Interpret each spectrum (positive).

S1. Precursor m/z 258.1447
STRONG (over 20%): [84.0445 [C4H6NO+]	84.0809 [C5H10N+]	104.1070 [C5H14NO+]	129.1022 [C6H13N2O+]	130.0861 [C6H12NO2+]	258.1450 [precursor]]
MEDIUM (5 to 20%): [72.0811 [C4H10N+]	83.0605 [C4H7N2+]	122.9243	129.0657 [C5H9N2O2+]	130.0499 [C5H8NO3+]	147.1126 [C6H15N2O2+]	157.0966 [C7H13N2O2+]	169.0973 [C8H13N2O2+ loss of C3H7NO2]	199.1079 [C9H15N2O3+ loss of C2H5NO]	222.1233 [C11H16N3O2+ loss of 2 H2O]	240.1342 [C11H18N3O3+ loss of H2O]]
WEAK (up to 5%): [101.1073 [C5H13N2+]	102.0547 [C4H8NO2+]	110.0712	111.0916	114.0661	124.9994	167.1170	187.1077	195.1120	213.1231	216.0827]
What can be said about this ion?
Ion formula C11H20N3O4+; adduct and structure open. Likely class: Carboxylic acids and derivatives. (p = 0.99). Retention time: 0.2 min.

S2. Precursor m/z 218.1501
STRONG (over 20%): [84.0809 [C5H10N+]	129.1022 [C6H13N2O+ loss of C3H7NO2]	130.0863 [C6H12NO2+ loss of C3H8N2O]	147.1128 [C6H15N2O2+ loss of C3H5NO]	218.1517 [precursor]]
MEDIUM (5 to 20%): [70.0654 [C4H8N+]	72.0811 [C4H10N+]	81.0337 [C5H5O+]	84.0444 [C4H6NO+]	86.0601 [C4H8NO+]	86.0965 [C5H12N+]	87.0441 [C4H7O2+]	97.0284 [C5H5O2+]	98.0601 [C5H8NO+]	101.1076 [C5H13N2+]	128.0705 [C6H10NO2+ loss of C3H10N2O]	129.0034	130.0502 [C5H8NO3+ loss of C4H12N2]	147.0137	148.0605	154.0862 [C8H12NO2+ loss of CH8N2O]	158.0811 [C7H12NO3+ loss of C2H8N2]	172.0270	172.0968 [C8H14NO3+ loss of CH6N2]	182.0809	200.0911	201.1231 [C9H17N2O3+ loss of NH3]]
WEAK (up to 5%): [159.0137]
Annotation?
Ion formula C9H20N3O3+; adduct and structure open. Likely class: Carboxylic acids and derivatives. (p = 1.00). Retention time: 0.3 min.

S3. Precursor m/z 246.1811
STRONG (over 20%): [72.0811 [C4H10N+]	84.0809 [C5H10N+]	112.1120 [C7H14N+]	129.1022 [C6H13N2O+]	130.0862 [C6H12NO2+]	147.1128 [C6H15N2O2+ loss of C5H9NO]	229.1545 [C11H21N2O3+ loss of NH3]	246.1807 [precursor]]
MEDIUM (5 to 20%): [58.0656 [C3H8N+]	70.0655 [C4H8N+]	86.0965 [C5H12N+]	114.0662 [C4H8N3O+]	129.1386 [C7H17N2+]	130.0499 [C5H8NO3+]	146.1652 [C7H20N3+]	147.0766 [C5H11N2O3+ loss of C6H13N]	154.0862 [C8H12NO2+ loss of C3H12N2O]	172.0968 [C8H14NO3+ loss of C3H10N2]	175.1193]
WEAK (up to 5%): [55.0547 [C4H7+]	81.0335 [C5H5O+]	100.0757 [C5H10NO+]	116.0706 [C5H10NO2+]	158.0809 [C7H12NO3+ loss of C4H12N2]	189.1238 [C8H17N2O3+ loss of C3H7N]	200.1285 [C10H18NO3+ loss of CH6N2]	211.1436 [C11H19N2O2+ loss of H2O + NH3]	228.1705 [C11H22N3O2+ loss of H2O]]
What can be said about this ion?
C11H24N3O3+; most likely C11H23N3O3 as [M+H]+. No structure assigned. Likely class: Carboxylic acids and derivatives. (p = 0.98). Retention time: 0.3 min.
Ranked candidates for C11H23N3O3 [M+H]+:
  N8-succinylspermidine, NCCCNCCCCNC(=O)CCC(=O)O 45%
  not listed 55%

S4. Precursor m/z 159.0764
STRONG (over 20%): [70.0654 [C4H8N+ loss of C2H3NO3]	101.0597 [C5H9O2+ loss of CH2N2O]	113.0708 [C5H9N2O+ loss of CH2O2]	159.0764 [precursor]]
MEDIUM (5 to 20%): [55.0547 [C4H7+]	60.0812 [C3H10N+ loss of C3HNO3]	114.0549 [C5H8NO2+ loss of CH3NO]	115.0865 [C5H11N2O+ loss of CO2]]
WEAK (up to 5%): [71.0687	83.0492	86.0601 [C4H8NO+ loss of C2H3NO2]	96.0807	97.0761	112.0870	116.0705 [C5H10NO2+ loss of HNCO]	131.0188]
Which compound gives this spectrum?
Ion formula C6H11N2O3+; adduct and structure open. Likely class: Carboxylic acids and derivatives. (p = 1.00). Retention time: 0.3 min.

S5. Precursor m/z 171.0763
STRONG (over 20%): [96.0681	100.0756 [C5H10NO+ loss of C2HNO2]	125.0709 [C6H9N2O+ loss of CH2O2]	171.0763 [precursor]]
MEDIUM (5 to 20%): [72.0810 [C4H10N+ loss of C3HNO3]]
WEAK (up to 5%): [70.0653	72.0446 [C3H6NO+ loss of C4H5NO2]	84.0444	84.0810 [C5H10N+ loss of C2HNO3]	89.0708	95.0605	97.0763 [C5H9N2+ loss of C2H2O3]	108.0444	109.0761	110.0711	112.1118	126.0552 [C6H8NO2+ loss of CH3NO]	126.0913	130.0499	154.0861	156.9746]
Which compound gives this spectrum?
C7H11N2O3+; most likely C7H10N2O3 as [M+H]+. No structure assigned. (p = 0.93). Retention time: 0.3 min.
Ranked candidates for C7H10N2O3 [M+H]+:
  1-methyl-5-imidazolelactic acid, Cn1cncc1CC(O)C(=O)O 41%
  not listed 59%

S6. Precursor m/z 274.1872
STRONG (over 20%): [70.0654 [C4H8N+]	72.0810 [C4H10N+]	84.0808 [C5H10N+]	175.1189 [C6H15N4O2+ loss of C5H9NO]	274.1870 [precursor]]
MEDIUM (5 to 20%): [60.0561	84.0444 [C4H6NO+]	112.0867 [C5H10N3+]	115.0867 [C5H11N2O+]	116.0706 [C5H10NO2+]	121.0282 [C7H5O2+]	129.1022 [C6H13N2O+]	130.0862 [C6H12NO2+]	142.0974 [C6H12N3O+]	158.0924 [C6H12N3O2+]	167.0341	215.1389 [C10H19N2O3+ loss of CH5N3]	226.0711	257.1608 [C11H21N4O3+ loss of NH3]]
WEAK (up to 5%): [97.0284 [C5H5O2+]	98.0601 [C5H8NO+]	114.0549 [C5H8NO2+]	122.0602 [C7H8NO+]	130.0501	147.1125 [C6H15N2O2+]	157.1086 [C6H13N4O+]	239.1502 [C11H19N4O2+ loss of H2O + NH3]	258.1444]
Which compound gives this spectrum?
C11H24N5O3+; most likely C11H23N5O3 as [M+H]+. No structure assigned. Likely class: Carboxylic acids and derivatives. (p = 0.96). Retention time: 0.3 min.
Ranked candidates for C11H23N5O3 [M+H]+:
  Arg-Val, CC(C)C(NC(=O)C(N)CCCNC(=N)N)C(=O)O 6%
  Valylarginine, CC(C)C(N)C(=O)NC(CCCNC(=N)N)C(=O)O 4%
  not listed 90%

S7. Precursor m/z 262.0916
STRONG (over 20%): [81.0336 [C5H5O+]	84.0444 [C4H6NO+]	84.0808 [C5H10N+]	97.0284 [C5H5O2+]	112.0755 [C6H10NO+]	129.1021	130.0498 [C5H8NO3+]	130.0862 [C6H12NO2+]	131.0577	147.1127	162.0549 [C9H8NO2+]	180.0654 [C9H10NO3+ loss of CH6O4]	196.0967	216.0870 [C9H14NO5+ loss of CH2O2]	226.0712 [C10H12NO5+ loss of 2 H2O]	244.0813 [C10H14NO6+ loss of H2O]	244.1183	262.0922 [precursor]]
MEDIUM (5 to 20%): [72.0811 [C4H10N+]	85.0285 [C4H5O2+]	87.0315	100.0756 [C5H10NO+]	101.0597 [C5H9O2+]	102.0550 [C4H8NO2+]	114.0549 [C5H8NO2+]	134.0600 [C8H8NO+]	198.0757 [C9H12NO4+ loss of CH2O2 + H2O]	216.1224]
Annotation?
Ion formula C10H16NO7+; adduct and structure open. (p = 0.94). Retention time: 0.3 min.

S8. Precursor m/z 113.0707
STRONG (over 20%): [70.0290 [C3H4NO+ loss of C2H5N]	70.0654 [C4H8N+ loss of HNCO]	96.0079]
MEDIUM (5 to 20%): [68.0498 [C4H6N+ loss of CH3NO]	72.9373	86.0600 [C4H8NO+ loss of HCN]	90.9477	105.0032	113.0706 [precursor]]
WEAK (up to 5%): [72.0446	72.0809	84.0808	86.9927	95.0239	103.0238]
Annotation?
Ion formula C5H9N2O+; adduct and structure open. (p = 0.99). Retention time: 0.3 min.

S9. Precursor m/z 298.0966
STRONG (over 20%): [84.0808	136.0617 [C5H6N5+]]
MEDIUM (5 to 20%): [61.0111 [C2H5S+]	70.0655	130.0863	169.0974	235.1426	253.1542	298.0959 [precursor]]
WEAK (up to 5%): [72.0810	97.0285 [C5H5O2+]	109.0758	110.0713	145.0317 [C6H9O2S+]	152.0566	154.0859	163.0427 [C6H11O3S+]]
What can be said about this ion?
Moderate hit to 5'-methylthioadenosine, CSCC1OC(n2cnc3c(N)ncnc32)C(O)C1O; C11H15N5O3S as [M+H]+. The formula is firmer than the structure. (Nucleosides, nucleotides, and analogues / 5-deoxyribonucleosides). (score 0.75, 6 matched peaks). Retention time: 0.3 min.

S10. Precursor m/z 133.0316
STRONG (over 20%): [61.0110 [C2H5S+ loss of C3H4O2]	87.0263 [C4H7S+ loss of CH2O2]	133.0317 [precursor]]
MEDIUM (5 to 20%): [57.0339 [C3H5O+ loss of C2H4OS]	58.9954 [C2H3S+ loss of C3H6O2]	70.0654	74.0239	75.0265 [C3H7S+ loss of C2H2O2]	85.0107 [C4H5S+ loss of CH4O2]	85.0285 [C4H5O2+ loss of CH4S]	105.0005 [C3H5O2S+ loss of C2H4]	123.0790]
WEAK (up to 5%): [72.0446	74.9901 [C2H3OS+ loss of C3H6O]	77.0057	81.0448	86.0965	87.0553	88.0214	88.0392	91.0212	105.0368 [C4H9OS+ loss of CO]	112.0214	113.0294	116.0704]
What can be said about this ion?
C5H9O2S+; most likely C5H8O2S as [M+H]+. No structure assigned. (p = 0.91). Retention time: 0.3 min.
Ranked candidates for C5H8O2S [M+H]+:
  3-methylsulfanyloxolan-2-one, CSC1CCOC1=O 42%
  not listed 58%

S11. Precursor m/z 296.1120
STRONG (over 20%): [84.0808 [C5H10N+]	107.0490 [C7H7O+]	114.0549 [C5H8NO2+]	119.0490 [C8H7O+]	123.0439 [C7H7O2+]	131.0577	136.0757 [C8H10NO+]	147.0441 [C9H7O2+]	148.0756 [C9H10NO+]	152.0567	165.0546 [C9H9O3+]	250.1072 [C13H16NO4+ loss of CH2O2]	278.1022 [C14H16NO5+ loss of H2O]	296.1122 [precursor]]
MEDIUM (5 to 20%): [70.0654 [C4H8N+]	72.0810 [C4H10N+]	87.0316	108.0442 [C6H6NO+]	126.0551 [C6H8NO2+]	130.0862 [C6H12NO2+]	132.0657 [C5H10NO3+]	146.0600 [C9H8NO+]	154.0500 [C7H8NO3+]	160.0760 [C10H10NO+]	167.0818	172.0758 [C11H10NO+]	214.0862 [C13H12NO2+ loss of CH6O4]	268.1175 [C13H18NO5+ loss of CO]]
Which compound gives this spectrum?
Ion formula C14H18NO6+; adduct and structure open. Likely class: Carboxylic acids and derivatives. (p = 0.99). Retention time: 0.4 min.

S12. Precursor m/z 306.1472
STRONG (over 20%): [84.0808 [C5H10N+]	104.0528 [C4H10NS+]	129.1021 [C6H13N2O+]	130.0862 [C6H12NO2+]	147.1127 [C6H15N2O2+]	288.1371 [C12H22N3O3S+ loss of H2O]	306.1484 [precursor]]
MEDIUM (5 to 20%): [56.0499 [C3H6N+]	61.0111 [C2H5S+]	70.0654 [C4H8N+]	84.0443 [C4H6NO+]	86.0965 [C5H12N+]	159.0589 [C6H11N2OS+]	164.0818 [C8H10N3O+]	270.1256]
WEAK (up to 5%): [72.0811	74.0603	101.1073 [C5H13N2+]	110.0714	116.0704	122.0714	144.0477	160.0425	240.1352	278.1537	288.1078]
Which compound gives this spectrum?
C12H24N3O4S+; most likely C12H23N3O4S as [M+H]+. No structure assigned. Likely class: Carboxylic acids and derivatives. (p = 0.95). Retention time: 0.4 min.
Ranked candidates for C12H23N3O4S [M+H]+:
  CSCCC(NC=O)C(=O)NC(CCCCN)C(=O)O (in silico) 20%
  not listed 80%

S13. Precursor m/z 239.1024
STRONG (over 20%): [136.0757 [C8H10NO+]	140.0342 [C6H6NO3+ loss of C5H9NO]	165.0548 [C9H9O3+ loss of C2H6N2O]	182.0812 [C9H12NO3+ loss of C2H3NO]	193.0971 [C10H13N2O2+ loss of CH2O2]]
MEDIUM (5 to 20%): [55.0547	58.0656	70.0653 [C4H8N+]	72.0810 [C4H10N+]	84.0810 [C5H10N+]	101.0597	110.0714	122.0600	129.1024	179.0566	194.0812 [C10H12NO3+ loss of CH3NO]	221.0927 [C11H13N2O3+ loss of H2O]	222.0761 [C11H12NO4+ loss of NH3]	224.0910]
WEAK (up to 5%): [84.0443	119.0495 [C8H7O+]	123.0436 [C7H7O2+]	124.0759	130.0862 [C6H12NO2+]	139.0866	150.0546	178.0858	179.0813]
Best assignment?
Formula C11H14N2O4, ion [M+H]+. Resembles Gly-Tyr (NCC(=O)NC(Cc1ccc(O)cc1)C(=O)O) but not peak for peak; possibly an isomer. Compound class: Carboxylic acids and derivatives. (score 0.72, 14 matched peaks). Retention time: 0.4 min.

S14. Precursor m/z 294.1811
STRONG (over 20%): [84.0809 [C5H10N+]	120.0808 [C8H10N+]	129.1022 [C6H13N2O+]	147.0764]
MEDIUM (5 to 20%): [70.0654	72.0811	84.0445	86.0963	130.0499	130.0863 [C6H12NO2+]	147.1128 [C6H15N2O2+]	206.1175	277.1540 [C15H21N2O3+ loss of NH3]	294.1811 [precursor]]
WEAK (up to 5%): [88.0394	101.1073 [C5H13N2+]	136.0757 [C8H10NO+]	137.0793	165.1023 [C9H13N2O+]	277.1172	277.1903]
Identity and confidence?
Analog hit: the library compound | NCCCCC(NC(=O)Cc1ccccc1)C(=O)O | [M+H]+ | delta +29.0265 | +CH3N. So [M+H]+ of C15H23N3O3. The formula is firmer than the structure. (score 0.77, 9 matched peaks). Retention time: 0.4 min.

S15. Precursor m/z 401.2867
STRONG (over 20%): [70.0654 [C4H8N+]	72.0810 [C4H10N+]	84.0809 [C5H10N+]	86.0965 [C5H12N+]	116.0706 [C5H10NO2+]	175.1191 [C6H15N4O2+]	401.2862 [precursor]]
MEDIUM (5 to 20%): [60.0560	102.0548 [C4H8NO2+]	110.0715 [C5H8N3+]	129.1023 [C6H13N2O+]	130.0861 [C6H12NO2+]	156.1132 [C7H14N3O+]	158.0924 [C6H12N3O2+]	199.1801 [C11H23N2O+]	271.1759 [C12H23N4O3+]]
WEAK (up to 5%): [112.0872 [C5H10N3+]	136.0618 [C5H6N5+]	147.1125 [C6H15N2O2+]	156.0772 [C6H10N3O2+]	173.0920 [C7H13N2O3+]	227.1756 [C12H23N2O2+]]
Which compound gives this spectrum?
C18H36N6O4, seen as [M+H]+. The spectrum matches leucylisoleucylarginine, CCC(C)C(NC(=O)C(N)CC(C)C)C(=O)NC(CCCN=C(N)N)C(=O)O (MSI level 2). Alternative with the same formula: leucylleucylarginine (CC(C)CC(N)C(=O)NC(CC(C)C)C(=O)NC(CCCN=C(N)N)C(=O)O). Class: Organic Polymers > Polypeptides. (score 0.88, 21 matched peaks). Retention time: 0.5 min.

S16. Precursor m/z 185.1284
STRONG (over 20%): [86.0965 [C5H12N+ loss of C4H5NO2]]
MEDIUM (5 to 20%): [72.0811 [C4H10N+]	157.1336 [C8H17N2O+ loss of CO]]
WEAK (up to 5%): [69.0702	70.0654	84.0445	84.0810	138.0549	140.0708	149.0712	185.1280 [precursor]]
Which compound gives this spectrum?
Ion formula C9H17N2O2+; adduct and structure open. Likely class: Carboxylic acids and derivatives. (p = 1.00). Retention time: 0.5 min.

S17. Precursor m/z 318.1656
STRONG (over 20%): [72.0810 [C4H10N+]	84.0809 [C5H10N+]	86.0965 [C5H12N+]	185.1648 [C10H21N2O+]]
MEDIUM (5 to 20%): [70.0653 [C4H8N+]	84.0446 [C4H6NO+]	102.0548 [C4H8NO2+]	129.1023 [C6H13N2O+]	130.0861 [C6H12NO2+]	143.1179 [C7H15N2O+]	147.1126 [C6H15N2O2+]	157.1330 [C8H17N2O+]	205.0820 [C7H13N2O5+]]
WEAK (up to 5%): [56.0500	110.0714	118.0861	136.0620	148.0607	153.1013	164.1067	170.0450	173.0919	183.1121	201.1057	201.1230	204.1335	213.1604	282.1523]
What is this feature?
C13H24N3O6+; most likely C13H23N3O6 as [M+H]+. No structure assigned. Likely class: Polypeptides. (p = 0.99). Retention time: 0.5 min.

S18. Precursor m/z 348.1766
STRONG (over 20%): [84.0810 [C5H10N+]	86.0965 [C5H12N+]	173.1283 [C8H17N2O2+]	187.1439 [C9H19N2O2+]	303.1075]
MEDIUM (5 to 20%): [60.0449 [C2H6NO+]	70.0654 [C4H8N+]	72.0810 [C4H10N+]	74.0602 [C3H8NO+]	84.0445 [C4H6NO+]	129.1022 [C6H13N2O+]	130.0497 [C5H8NO3+]	130.0863 [C6H12NO2+]	136.0617	147.1127 [C6H15N2O2+]	148.0600 [C5H10NO4+]	150.0910 [C9H12NO+]	176.0816 [C9H10N3O+]	186.1124 [C9H16NO3+]	201.1230 [C9H17N2O3+]	217.0822 [C8H13N2O5+]	235.0923 [C8H15N2O6+]	295.1642]
WEAK (up to 5%): [102.0549 [C4H8NO2+]	110.0711 [C5H8N3+]	183.1133 [C9H15N2O2+]	188.0814 [C10H10N3O+]	229.1181 [C10H17N2O4+]]
Identity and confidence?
C14H26N3O7+; most likely C14H25N3O7 as [M+H]+. No structure assigned. Likely class: Polypeptides. (p = 0.96). Retention time: 0.5 min.
Ranked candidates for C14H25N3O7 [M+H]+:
  Leu-Ser-Glu, CC(C)CC(N)C(=O)NC(CO)C(=O)NC(CCC(=O)O)C(=O)O 14%
  not listed 86%

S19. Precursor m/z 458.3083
STRONG (over 20%): [70.0654 [C4H8N+]	72.0810 [C4H10N+]	86.0965 [C5H12N+]	157.1336 [C8H17N2O+]	175.1190 [C6H15N4O2+]	185.1282 [C9H17N2O2+]	458.3083 [precursor]]
MEDIUM (5 to 20%): [60.0560	84.0807 [C5H10N+]	115.0865 [C5H11N2O+]	116.0704 [C5H10NO2+]	129.1021 [C6H13N2O+]	142.0973 [C6H12N3O+]	158.0925 [C6H12N3O2+]	244.1647 [C11H22N3O3+]	257.1610 [C11H21N4O3+]]
WEAK (up to 5%): [112.0871 [C5H10N3+]	130.0865 [C6H12NO2+]	130.0972 [C5H12N3O+]	143.1180 [C7H15N2O+]	147.1133 [C6H15N2O2+]	169.0969	185.1647 [C10H21N2O+]	214.1550 [C10H20N3O2+]	274.1877 [C11H24N5O3+]	308.3716	329.0085	441.2780]
Which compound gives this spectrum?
C20H40N7O5+; most likely C20H39N7O5 as [M+H]+. No structure assigned. Likely class: Polypeptides. (p = 0.93). Retention time: 0.5 min.

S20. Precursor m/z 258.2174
STRONG (over 20%): [100.0756 [C5H10NO+]	128.1069 [C7H14NO+]	258.2174 [precursor]]
MEDIUM (5 to 20%): [114.0915 [C6H12NO+]	142.1227 [C8H16NO+]	241.1910 [C13H25N2O2+ loss of NH3]]
WEAK (up to 5%): [70.0653	72.0446	72.0810 [C4H10N+]	84.0444	84.0808 [C5H10N+]	86.0964 [C5H12N+]	101.0792	129.1021	130.0860	240.2069]
Best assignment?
C13H28N3O2+; most likely C13H27N3O2 as [M+H]+. No structure assigned. (p = 0.86). Retention time: 0.5 min.
Ranked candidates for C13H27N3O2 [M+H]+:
  CCCC(=O)NCCCCNCCCNC(C)=O (in silico) 12%
  CCCC(=O)NCCCNCCCCNC(C)=O (in silico) 7%
  not listed 81%

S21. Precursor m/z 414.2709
STRONG (over 20%): [70.0654 [C4H8N+]	84.0808 [C5H10N+]	86.0964 [C5H12N+]	129.1022 [C6H13N2O+]	143.1178 [C7H15N2O+]	244.1651 [C11H22N3O3+]	414.2705 [precursor]]
MEDIUM (5 to 20%): [72.0809 [C4H10N+]	101.1071 [C5H13N2+]	111.0754	130.0867 [C6H12NO2+]	147.1127 [C6H15N2O2+]	169.0963	171.1129 [C8H15N2O2+]	226.1546 [C11H20N3O2+]]
WEAK (up to 5%): [70.0291 [C3H4NO+]]
Annotation?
C19H36N5O5+; most likely C19H35N5O5 as [M+H]+. No structure assigned. Likely class: Polypeptides. (p = 0.99). Retention time: 0.5 min.

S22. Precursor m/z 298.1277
STRONG (over 20%): [84.0809 [C5H10N+]	120.0807 [C8H10N+]	132.0808 [C9H10N+]	136.0617	234.1125 [C13H16NO3+ loss of CH2O2 + H2O]	262.1068 [C14H16NO4+ loss of 2 H2O]	280.1173 [C14H18NO5+ loss of H2O]]
MEDIUM (5 to 20%): [70.0653 [C4H8N+]	72.0812 [C4H10N+]	86.0965 [C5H12N+]	91.0543 [C7H7+]	130.0651 [C9H8N+]	130.0861 [C6H12NO2+]	131.0578	136.0760 [C8H10NO+]	144.0808 [C10H10N+]	156.0810 [C11H10N+]	166.0854 [C9H12NO2+]	178.0861 [C10H12NO2+]	192.1024 [C11H14NO2+]	198.0915 [C13H12NO+]	216.1019 [C13H14NO2+ loss of CH6O4]	244.0975 [C14H14NO3+ loss of 3 H2O]	252.1231 [C13H18NO4+ loss of CH2O2]]
WEAK (up to 5%): [84.0445 [C4H6NO+]	87.0318	114.0549 [C5H8NO2+]	281.1202]
What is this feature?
C14H20NO6+; most likely C14H19NO6 as [M+H]+. No structure assigned. Likely class: Carboxylic acids and derivatives. (p = 0.94). Retention time: 0.6 min.
Ranked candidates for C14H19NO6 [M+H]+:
  O=C(O)C(Cc1ccccc1)NCC1(O)OCC(O)C1O 24%
  O=C(O)C(Cc1ccccc1)NCC(=O)C(O)C(O)CO 19%
  not listed 57%

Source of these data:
Sample origin: Mus musculus
Mass spectrometer: Q Exactive
Social defeat: SD
Method: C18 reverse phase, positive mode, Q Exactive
Strain: C57BL/6N
Latitude and longitude as deposited: 40.10 N, 107.25 W
Setting: chronic disruption of rhythms
Treatment: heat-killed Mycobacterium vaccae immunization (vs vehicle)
Material: feces
Time: day 62
Title: ONR Primary - Stool
MassIVE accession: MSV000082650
